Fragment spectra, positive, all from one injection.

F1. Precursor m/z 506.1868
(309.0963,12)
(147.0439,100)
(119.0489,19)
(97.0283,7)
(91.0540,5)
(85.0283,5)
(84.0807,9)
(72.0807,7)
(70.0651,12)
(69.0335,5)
Ion formula C21H32NO13+; adduct and structure open. Estimated probability 1.00. Energy setting: 27.5.
Peaks: 309.0963 C15H17O7+ loss of C6H15NO6 | 147.0439 C9H7O2+ | 119.0489 C8H7O+ | 97.0283 C5H5O2+ | 91.0540 C7H7+ | 85.0283 C4H5O2+ | 69.0335 C4H5O+

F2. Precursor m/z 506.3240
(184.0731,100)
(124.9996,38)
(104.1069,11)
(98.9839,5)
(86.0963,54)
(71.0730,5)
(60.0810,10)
lysophosphatidylcholine; LPC 17:2; C25H48NO7P; [M+H]+. Energy setting: 27.5.
Peaks: 184.0731 C5H15NO4P+ | 124.9996 C2H6O4P+ | 104.1069 C5H14NO+ | 98.9839 H4O4P+ | 86.0963 C5H12N+ | 60.0810 C3H10N+

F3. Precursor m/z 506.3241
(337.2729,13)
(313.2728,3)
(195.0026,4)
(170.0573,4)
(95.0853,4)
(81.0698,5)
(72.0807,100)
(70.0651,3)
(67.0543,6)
Likely formula C25H48NO7P ([M+H]+, ion C25H49NO7P+). Class: Glycerophospholipids. Estimated probability 0.98. Energy setting: 27.5.
Chance of each structure for C25H48NO7P [M+H]+: CCCCCC=CCC=CCCCCCCCC(=O)OC(CO)COP(=O)(O)OCCN(C)C: 0.23 | CCCCCC=CCC=CCCCCCCCC(=O)OCC(O)COP(=O)(O)OCCN(C)C (in silico): 0.16 | something else: 0.61
Peaks: 337.2729 C21H37O3+ loss of C4H12NO4P | 95.0853 C7H11+ | 81.0698 C6H9+ | 72.0807 C4H10N+ | 67.0543 C5H7+

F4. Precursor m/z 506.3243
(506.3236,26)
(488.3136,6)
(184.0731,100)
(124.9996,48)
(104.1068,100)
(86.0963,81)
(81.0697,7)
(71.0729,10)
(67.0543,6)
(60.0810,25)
[M+H]+ of LPC 17:2, C25H48NO7P (rule-based lipid annotation). Energy setting: 27.5.
Peaks: 506.3236 C25H49NO7P+ (precursor) | 488.3136 C25H47NO6P+ loss of H2O | 184.0731 C5H15NO4P+ | 124.9996 C2H6O4P+ | 104.1068 C5H14NO+ | 86.0963 C5H12N+ | 81.0697 C6H9+ | 67.0543 C5H7+ | 60.0810 C3H10N+

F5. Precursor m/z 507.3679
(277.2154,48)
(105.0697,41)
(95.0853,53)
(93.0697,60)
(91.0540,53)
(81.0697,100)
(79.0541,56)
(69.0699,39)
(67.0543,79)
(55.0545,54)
Ion formula C30H51O6+; adduct and structure open. Estimated probability 0.99. Energy setting: 27.5.
Peaks: 277.2154 C18H29O2+ | 105.0697 C8H9+ | 95.0853 C7H11+ | 93.0697 C7H9+ | 91.0540 C7H7+ | 81.0697 C6H9+ | 79.0541 C6H7+ | 69.0699 C5H9+ | 67.0543 C5H7+ | 55.0545 C4H7+

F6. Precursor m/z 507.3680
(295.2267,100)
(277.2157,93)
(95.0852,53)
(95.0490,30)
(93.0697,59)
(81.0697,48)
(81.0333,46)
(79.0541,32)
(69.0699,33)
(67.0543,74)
Ion formula C30H51O6+; adduct and structure open. Estimated probability 0.98. Energy setting: 27.5.
Peaks: 295.2267 C18H31O3+ | 277.2157 C18H29O2+ | 95.0852 C7H11+ | 95.0490 C6H7O+ | 93.0697 C7H9+ | 81.0697 C6H9+ | 81.0333 C5H5O+ | 79.0541 C6H7+ | 69.0699 C5H9+ | 67.0543 C5H7+

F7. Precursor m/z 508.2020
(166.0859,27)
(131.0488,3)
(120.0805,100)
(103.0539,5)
Level 4: C21H34NO13+. Energy setting: 27.5.
Peaks: 166.0859 C9H12NO2+ | 103.0539 C8H7+

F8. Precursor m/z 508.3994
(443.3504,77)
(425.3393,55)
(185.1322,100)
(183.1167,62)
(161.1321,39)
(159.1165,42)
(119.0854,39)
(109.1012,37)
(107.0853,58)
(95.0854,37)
Ion formula probably C30H54NO5+. Estimated probability 0.83. Energy setting: 27.5.
Peaks: 443.3504 C29H47O3+ loss of CH7NO2 | 425.3393 C29H45O2+ loss of CH9NO3 | 185.1322 C14H17+ | 183.1167 C14H15+ | 161.1321 C12H17+ | 159.1165 C12H15+ | 119.0854 C9H11+ | 109.1012 C8H13+ | 107.0853 C8H11+ | 95.0854 C7H11+

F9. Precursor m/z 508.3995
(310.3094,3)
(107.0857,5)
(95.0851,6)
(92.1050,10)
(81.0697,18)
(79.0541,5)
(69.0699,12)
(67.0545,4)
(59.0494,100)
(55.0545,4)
Level 4: C30H54NO5+. Energy setting: 27.5.
Peaks: 107.0857 C8H11+ | 95.0851 C7H11+ | 81.0697 C6H9+ | 79.0541 C6H7+ | 69.0699 C5H9+ | 59.0494 C3H7O+ | 55.0545 C4H7+

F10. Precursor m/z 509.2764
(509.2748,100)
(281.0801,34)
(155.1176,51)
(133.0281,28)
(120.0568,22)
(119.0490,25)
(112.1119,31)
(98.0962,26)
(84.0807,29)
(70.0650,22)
Likely formula C28H36N4O5 ([M+H]+, ion C28H37N4O5+). Estimated probability 0.94. Energy setting: 27.5.
Peaks: 509.2748 C28H37N4O5+ (precursor) | 281.0801 C17H13O4+ | 155.1176 C8H15N2O+ | 133.0281 C8H5O2+ | 120.0568 C8H8O+• | 119.0490 C8H7O+ | 112.1119 C7H14N+ | 98.0962 C6H12N+ | 84.0807 C5H10N+ | 70.0650 C4H8N+

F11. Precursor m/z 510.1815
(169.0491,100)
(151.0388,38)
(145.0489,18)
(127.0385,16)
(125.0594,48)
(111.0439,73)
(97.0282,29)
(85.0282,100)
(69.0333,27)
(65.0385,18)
Ion formula C20H32NO14+; adduct and structure open. Estimated probability 1.00. Energy setting: 27.5.
Peaks: 169.0491 C8H9O4+ | 151.0388 C8H7O3+ | 145.0489 C6H9O4+ | 127.0385 C6H7O3+ | 125.0594 C7H9O2+ | 111.0439 C6H7O2+ | 97.0282 C5H5O2+ | 85.0282 C4H5O2+ | 69.0333 C4H5O+ | 65.0385 C5H5+

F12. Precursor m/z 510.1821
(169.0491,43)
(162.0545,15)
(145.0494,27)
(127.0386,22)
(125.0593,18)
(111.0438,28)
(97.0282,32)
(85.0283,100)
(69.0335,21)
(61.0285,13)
Likely formula C20H28O14 ([M+NH4]+, ion C20H32NO14+). Estimated probability 0.98. Energy setting: 27.5.
Peaks: 169.0491 C8H9O4+ | 162.0545 C9H8NO2+ | 145.0494 C6H9O4+ | 127.0386 C6H7O3+ | 125.0593 C7H9O2+ | 111.0438 C6H7O2+ | 97.0282 C5H5O2+ | 85.0283 C4H5O2+ | 69.0335 C4H5O+ | 61.0285 C2H5O2+

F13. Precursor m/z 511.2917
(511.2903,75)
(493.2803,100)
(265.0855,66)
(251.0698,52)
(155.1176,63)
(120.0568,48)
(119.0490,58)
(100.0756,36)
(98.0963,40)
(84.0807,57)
Likely formula C28H38N4O5 ([M+H]+, ion C28H39N4O5+). Estimated probability 0.91. Energy setting: 27.5.
Peaks: 511.2903 C28H39N4O5+ (precursor) | 493.2803 C28H37N4O4+ loss of H2O | 265.0855 C17H13O3+ | 251.0698 C16H11O3+ | 155.1176 C8H15N2O+ | 120.0568 C8H8O+• | 119.0490 C8H7O+ | 100.0756 C5H10NO+ | 98.0963 C6H12N+ | 84.0807 C5H10N+

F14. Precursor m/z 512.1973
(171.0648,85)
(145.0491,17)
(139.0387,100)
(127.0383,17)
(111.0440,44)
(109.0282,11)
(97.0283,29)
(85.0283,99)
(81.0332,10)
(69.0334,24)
Likely formula C20H30O14 ([M+NH4]+, ion C20H34NO14+). Class: Organooxygen compounds. Estimated probability 0.97. Energy setting: 27.5.
Peaks: 171.0648 C8H11O4+ | 145.0491 C6H9O4+ | 139.0387 C7H7O3+ | 127.0383 C6H7O3+ | 111.0440 C6H7O2+ | 109.0282 C6H5O2+ | 97.0283 C5H5O2+ | 85.0283 C4H5O2+ | 81.0332 C5H5O+ | 69.0334 C4H5O+

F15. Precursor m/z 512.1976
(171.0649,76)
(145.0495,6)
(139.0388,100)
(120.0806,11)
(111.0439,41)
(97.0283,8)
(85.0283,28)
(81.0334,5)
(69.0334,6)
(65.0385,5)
Likely formula C20H30O14 ([M+NH4]+, ion C20H34NO14+). Estimated probability 0.97. Energy setting: 27.5.
Peaks: 171.0649 C8H11O4+ | 145.0495 C6H9O4+ | 139.0388 C7H7O3+ | 111.0439 C6H7O2+ | 97.0283 C5H5O2+ | 85.0283 C4H5O2+ | 81.0334 C5H5O+ | 69.0334 C4H5O+ | 65.0385 C5H5+

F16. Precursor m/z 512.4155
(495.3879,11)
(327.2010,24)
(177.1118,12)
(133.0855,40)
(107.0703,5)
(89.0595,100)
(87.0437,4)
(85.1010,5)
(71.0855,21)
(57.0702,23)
Likely formula C26H54O8 ([M+NH4]+, ion C26H58NO8+). Class: Organooxygen compounds. Estimated probability 0.92. Energy setting: 27.5.
Chance of each structure for C26H54O8 [M+NH4]+: Dodecylheptaglycol, CCCCCCCCCCCCOCCOCCOCCOCCOCCOCCOCCO: 0.30 | CCCCCCCCCCC(C)OCCOCCOCCOCCOCCOCCOCCO (in silico): 0.05 | something else: 0.65
Peaks: 495.3879 C26H55O8+ loss of NH3 | 327.2010 C14H31O8+ loss of C12H27N | 177.1118 C8H17O4+ | 133.0855 C6H13O3+ | 107.0703 C4H11O3+ | 89.0595 C4H9O2+ | 87.0437 C4H7O2+ | 85.1010 C6H13+ | 71.0855 C5H11+ | 57.0702 C4H9+

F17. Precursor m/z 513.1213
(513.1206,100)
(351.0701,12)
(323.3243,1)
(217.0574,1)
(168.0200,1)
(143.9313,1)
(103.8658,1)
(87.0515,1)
No annotation. Energy setting: 27.5.

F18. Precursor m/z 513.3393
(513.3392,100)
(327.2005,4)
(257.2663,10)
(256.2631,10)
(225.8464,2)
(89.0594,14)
Unassigned. Energy setting: 27.5.

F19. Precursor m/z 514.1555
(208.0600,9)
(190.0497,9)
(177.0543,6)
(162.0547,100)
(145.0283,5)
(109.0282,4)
Ion formula C22H28NO13+; adduct and structure open. Estimated probability 0.97. Energy setting: 27.5.
Peaks: 208.0600 C10H10NO4+ | 190.0497 C10H8NO3+ | 177.0543 C10H9O3+ | 162.0547 C9H8NO2+ | 145.0283 C9H5O2+ | 109.0282 C6H5O2+

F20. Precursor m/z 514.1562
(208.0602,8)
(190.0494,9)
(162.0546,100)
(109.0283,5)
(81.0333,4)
Ion formula C22H28NO13+; adduct and structure open. Estimated probability 0.97. Energy setting: 27.5.
Peaks: 208.0602 C10H10NO4+ | 190.0494 C10H8NO3+ | 162.0546 C9H8NO2+ | 109.0283 C6H5O2+

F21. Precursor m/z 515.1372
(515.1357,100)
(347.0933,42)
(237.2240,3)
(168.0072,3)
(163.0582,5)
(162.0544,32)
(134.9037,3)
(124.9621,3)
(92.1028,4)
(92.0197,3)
No confident match or formula. Energy setting: 27.5.

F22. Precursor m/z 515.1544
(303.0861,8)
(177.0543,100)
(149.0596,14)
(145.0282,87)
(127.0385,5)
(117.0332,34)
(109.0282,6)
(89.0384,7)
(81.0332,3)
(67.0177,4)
Ion formula probably C26H27O11+. Estimated probability 0.90. Energy setting: 27.5.
Peaks: 303.0861 C16H15O6+ | 177.0543 C10H9O3+ | 149.0596 C9H9O2+ | 145.0282 C9H5O2+ | 127.0385 C6H7O3+ | 117.0332 C8H5O+ | 109.0282 C6H5O2+ | 89.0384 C7H5+

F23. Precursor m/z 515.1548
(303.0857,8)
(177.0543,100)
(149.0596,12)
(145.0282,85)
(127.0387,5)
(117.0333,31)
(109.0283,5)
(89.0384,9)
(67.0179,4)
Ion formula probably C26H27O11+. Estimated probability 0.90. Energy setting: 27.5.
Peaks: 303.0857 C16H15O6+ | 177.0543 C10H9O3+ | 149.0596 C9H9O2+ | 145.0282 C9H5O2+ | 127.0387 C6H7O3+ | 117.0333 C8H5O+ | 109.0283 C6H5O2+ | 89.0384 C7H5+

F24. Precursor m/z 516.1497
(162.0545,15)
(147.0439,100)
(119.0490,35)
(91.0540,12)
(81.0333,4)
Ion formula C25H26NO11+; adduct and structure open. Estimated probability 0.93. Energy setting: 27.5.
Peaks: 162.0545 C9H8NO2+ | 147.0439 C9H7O2+ | 119.0490 C8H7O+ | 91.0540 C7H7+ | 81.0333 C5H5O+

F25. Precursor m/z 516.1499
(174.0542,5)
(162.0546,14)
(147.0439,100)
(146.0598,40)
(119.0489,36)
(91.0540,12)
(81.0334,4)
Ion formula C25H26NO11+; adduct and structure open. Estimated probability 0.93. Energy setting: 27.5.
Peaks: 174.0542 C10H8NO2+ | 162.0546 C9H8NO2+ | 147.0439 C9H7O2+ | 146.0598 C9H8NO+ | 119.0489 C8H7O+ | 91.0540 C7H7+

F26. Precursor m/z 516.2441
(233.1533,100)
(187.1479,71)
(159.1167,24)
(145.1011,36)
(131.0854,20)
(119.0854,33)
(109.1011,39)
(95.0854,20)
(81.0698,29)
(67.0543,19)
Likely formula C24H34O11 ([M+NH4]+, ion C24H38NO11+). Estimated probability 0.98. Energy setting: 27.5.
Peaks: 233.1533 C15H21O2+ | 187.1479 C14H19+ | 159.1167 C12H15+ | 145.1011 C11H13+ | 131.0854 C10H11+ | 119.0854 C9H11+ | 109.1011 C8H13+ | 95.0854 C7H11+ | 81.0698 C6H9+ | 67.0543 C5H7+

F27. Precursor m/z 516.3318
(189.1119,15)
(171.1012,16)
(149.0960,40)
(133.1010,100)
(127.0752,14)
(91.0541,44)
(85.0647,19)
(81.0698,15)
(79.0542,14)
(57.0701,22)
Ion formula probably C30H46NO6+. Estimated probability 0.76. Energy setting: 27.5.
Peaks: 189.1119 C9H17O4+ | 171.1012 C9H15O3+ | 149.0960 C10H13O+ | 133.1010 C10H13+ | 127.0752 C7H11O2+ | 91.0541 C7H7+ | 85.0647 C5H9O+ | 81.0698 C6H9+ | 79.0542 C6H7+ | 57.0701 C4H9+

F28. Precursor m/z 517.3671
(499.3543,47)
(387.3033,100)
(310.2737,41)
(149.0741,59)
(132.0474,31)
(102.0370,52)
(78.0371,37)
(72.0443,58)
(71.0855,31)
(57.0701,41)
Likely formula C27H52N2O5S ([M+H]+, ion C27H53N2O5S+). Estimated probability 0.96. Energy setting: 27.5.
Chance of each structure for C27H52N2O5S [M+H]+: CCCCCCCCCCCCCCCC(=O)SCCNC(=O)CCNC(=O)C(O)C(C)(C)CO (in silico): 0.14 | CC(C)CCCCCCCCCCCCC(=O)SCCNC(=O)CCNC(=O)C(O)C(C)(C)CO (in silico): 0.03 | something else: 0.83
Peaks: 499.3543 C27H51N2O4S+ loss of H2O | 387.3033 C21H43N2O2S+ loss of C6H10O3 | 310.2737 C19H36NO2+ | 149.0741 C5H13N2OS+ | 132.0474 C5H10NOS+ | 102.0370 C4H8NS+ | 78.0371 C2H8NS+ | 72.0443 C3H6NO+ | 71.0855 C5H11+ | 57.0701 C4H9+

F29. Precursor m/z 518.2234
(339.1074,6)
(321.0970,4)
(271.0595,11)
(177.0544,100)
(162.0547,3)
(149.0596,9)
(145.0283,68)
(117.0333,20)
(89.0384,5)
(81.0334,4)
Ion formula probably C23H36NO12+. Estimated probability 0.81. Energy setting: 27.5.
Peaks: 339.1074 C16H19O8+ loss of C7H17NO4 | 271.0595 C15H11O5+ | 177.0544 C10H9O3+ | 149.0596 C9H9O2+ | 145.0283 C9H5O2+ | 117.0333 C8H5O+ | 89.0384 C7H5+

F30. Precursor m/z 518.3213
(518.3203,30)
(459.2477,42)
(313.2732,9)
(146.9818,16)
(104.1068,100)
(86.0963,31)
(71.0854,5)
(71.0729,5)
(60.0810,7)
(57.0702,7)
[M+Na]+ of LPC 16:0, C24H50NO7P; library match, given at the level the spectrum supports. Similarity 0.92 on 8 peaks. Energy setting: 27.5.
Peaks: 518.3203 C24H50NNaO7P+ (precursor) | 459.2477 C21H41NaO7P+ loss of C3H9N | 313.2732 C19H37O3+ | 146.9818 C2H5NaO4P+ | 104.1068 C5H14NO+ | 86.0963 C5H12N+ | 71.0854 C5H11+ | 60.0810 C3H10N+ | 57.0702 C4H9+

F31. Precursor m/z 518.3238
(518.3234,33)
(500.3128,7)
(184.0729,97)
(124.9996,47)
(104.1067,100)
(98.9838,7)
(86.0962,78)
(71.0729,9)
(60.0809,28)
Fragments are those of a lysophosphatidylcholine. Mass fits LPC 18:3, C26H48NO7P, as [M+H]+. Energy setting: 27.5.
Peaks: 518.3234 C26H49NO7P+ (precursor) | 500.3128 C26H47NO6P+ loss of H2O | 184.0729 C5H15NO4P+ | 124.9996 C2H6O4P+ | 104.1067 C5H14NO+ | 98.9838 H4O4P+ | 86.0962 C5H12N+ | 60.0809 C3H10N+

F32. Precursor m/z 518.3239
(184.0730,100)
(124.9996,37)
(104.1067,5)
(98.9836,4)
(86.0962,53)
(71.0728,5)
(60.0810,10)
Lipid: LPC 18:3 (C26H48NO7P, [M+H]+). Energy setting: 27.5.
Peaks: 184.0730 C5H15NO4P+ | 124.9996 C2H6O4P+ | 104.1067 C5H14NO+ | 98.9836 H4O4P+ | 86.0962 C5H12N+ | 60.0810 C3H10N+

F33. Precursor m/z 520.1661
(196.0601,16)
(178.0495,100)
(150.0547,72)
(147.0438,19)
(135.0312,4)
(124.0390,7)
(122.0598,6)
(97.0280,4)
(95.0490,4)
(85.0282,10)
Ion formula C21H30NO14+; adduct and structure open. Estimated probability 1.00. Energy setting: 27.5.
Peaks: 196.0601 C9H10NO4+ | 178.0495 C9H8NO3+ | 150.0547 C8H8NO2+ | 147.0438 C9H7O2+ | 124.0390 C6H6NO2+ | 122.0598 C7H8NO+ | 95.0490 C6H7O+ | 85.0282 C4H5O2+

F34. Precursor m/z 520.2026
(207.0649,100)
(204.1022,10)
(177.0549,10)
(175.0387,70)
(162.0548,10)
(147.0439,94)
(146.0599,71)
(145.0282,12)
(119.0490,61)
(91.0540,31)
Ion formula C22H34NO13+; adduct and structure open. Estimated probability 1.00. Energy setting: 27.5.
Peaks: 207.0649 C11H11O4+ | 204.1022 C12H14NO2+ | 177.0549 C10H9O3+ | 175.0387 C10H7O3+ | 162.0548 C9H8NO2+ | 147.0439 C9H7O2+ | 145.0282 C9H5O2+ | 119.0490 C8H7O+ | 91.0540 C7H7+

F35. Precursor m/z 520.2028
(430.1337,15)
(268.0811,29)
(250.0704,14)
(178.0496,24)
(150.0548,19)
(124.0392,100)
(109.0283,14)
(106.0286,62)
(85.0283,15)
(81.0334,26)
Ion formula C22H34NO13+; adduct and structure open. Estimated probability 0.97. Energy setting: 27.5.
Peaks: 430.1337 C18H24NO11+ loss of C4H10O2 | 268.0811 C12H14NO6+ | 250.0704 C12H12NO5+ | 178.0496 C9H8NO3+ | 150.0548 C8H8NO2+ | 124.0392 C6H6NO2+ | 109.0283 C6H5O2+ | 106.0286 C6H4NO+ | 85.0283 C4H5O2+ | 81.0334 C5H5O+

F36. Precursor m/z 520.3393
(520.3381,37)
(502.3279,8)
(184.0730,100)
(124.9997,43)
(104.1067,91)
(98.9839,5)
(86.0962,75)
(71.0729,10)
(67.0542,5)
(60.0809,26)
LPC 18:2, C26H50NO7P, [M+H]+; lysophosphatidylcholine by its class-specific fragments. Double-bond position and branching are not determined. Energy setting: 27.5.
Peaks: 520.3381 C26H51NO7P+ (precursor) | 502.3279 C26H49NO6P+ loss of H2O | 184.0730 C5H15NO4P+ | 124.9997 C2H6O4P+ | 104.1067 C5H14NO+ | 98.9839 H4O4P+ | 86.0962 C5H12N+ | 67.0542 C5H7+ | 60.0809 C3H10N+

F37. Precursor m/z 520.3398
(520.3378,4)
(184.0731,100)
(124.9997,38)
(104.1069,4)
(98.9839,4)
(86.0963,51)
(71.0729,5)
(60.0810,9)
Level 3: LPC 18:2 | C26H50NO7P | [M+H]+. Energy setting: 27.5.
Peaks: 520.3378 C26H51NO7P+ (precursor) | 184.0731 C5H15NO4P+ | 124.9997 C2H6O4P+ | 104.1069 C5H14NO+ | 86.0963 C5H12N+ | 60.0810 C3H10N+

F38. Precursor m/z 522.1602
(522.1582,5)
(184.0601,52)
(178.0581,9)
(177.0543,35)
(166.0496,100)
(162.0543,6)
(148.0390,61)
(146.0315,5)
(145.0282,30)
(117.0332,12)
Ion formula C24H28NO12+; adduct and structure open. Estimated probability 1.00. Energy setting: 27.5.
Peaks: 522.1582 C24H28NO12+ (precursor) | 184.0601 C8H10NO4+ | 177.0543 C10H9O3+ | 166.0496 C8H8NO3+ | 162.0543 C9H8NO2+ | 148.0390 C8H6NO2+ | 145.0282 C9H5O2+ | 117.0332 C8H5O+

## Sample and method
Species named by the depositors: Zea mays
Mass spectrometer: Q Exactive
Title: Reference metabolome of Zea mays, several tissues, redundant spectra removed
